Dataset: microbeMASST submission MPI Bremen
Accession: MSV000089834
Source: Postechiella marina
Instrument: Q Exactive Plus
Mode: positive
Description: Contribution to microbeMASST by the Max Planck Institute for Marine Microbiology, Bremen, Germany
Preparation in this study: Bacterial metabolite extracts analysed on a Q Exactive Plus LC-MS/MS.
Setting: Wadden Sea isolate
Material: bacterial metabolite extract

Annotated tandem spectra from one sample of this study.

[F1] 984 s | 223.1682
223.1681(999) C14H23O2+ (precursor); 205.1579(499) C14H21O+ (loss of H2O); 147.1161(434) C11H15+ (loss of C3H8O2); 163.1478(374) C12H19+ (loss of C2H4O2); 187.1471(241) C14H19+ (loss of 2 H2O); 107.0855(179) C8H11+; 149.0227(174); 145.1007(157) C11H13+ (loss of C3H10O2); 177.1631(144) C13H21+ (loss of CH2O2); 81.0701(130) C6H9+; 149.0954(121) C10H13O+ (loss of C4H10O); 119.0853(110) C9H11+; 131.0851(70); 109.1010(68) C8H13+
Result: Ion formula C14H23O2+; adduct and structure open.

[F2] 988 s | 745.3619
419.2052(999); 469.1882(778); 349.1649(668) C20H21N4O2+; 299.1827(490); 468.1808(464); 348.1571(362); 539.2302(267); 467.1714(203); 745.3564(172) C39H47F2N8O5+ (precursor); 66.8982(168); 347.1484(147); 589.2090(143) C29H27F2N8O4+; 588.2009(118) C29H26F2N8O4+•; 111.0412(47)
Result: Formula C39H46F2N8O5 ([M+H]+), rings plus double bonds: 20. No structure assigned.

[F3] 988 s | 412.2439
271.2261(999) C16H31O3+; 62.0604(146) C2H8NO+; 74.0968(117) C4H12N+; 155.0099(39); 97.1008(35); 71.9669(30)
Result: Level 3: LPE 13:0 | C18H38NO7P | [M+H]+.

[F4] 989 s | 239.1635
197.1534(999) C12H21O2+ (loss of C2H2O); 57.0706(852) C4H9+; 151.1479(495) C11H19+ (loss of C3H4O3); 169.1584(350) C11H21O+ (loss of C3H2O2); 239.1641(290) C14H23O3+ (precursor); 221.1535(183) C14H21O2+ (loss of H2O); 95.0860(86) C7H11+; 89.0601(44); 83.0858(39); 165.0910(27); 123.0805(27); 109.1014(27); 85.0651(27); 198.0009(23)
Result: Ion formula C14H23O3+; adduct and structure open.

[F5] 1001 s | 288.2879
288.2884(999) C17H38NO2+ (precursor); 224.2364(135) C15H30N+ (loss of C2H8O2); 106.0862(124); 270.2421(61); 88.0761(44); 74.0238(44); 71.0857(14) C5H11+; 57.0704(9) C4H9+; 51.9728(6); 270.2712(6)
Result: Ion formula C17H38NO2+; adduct and structure open.
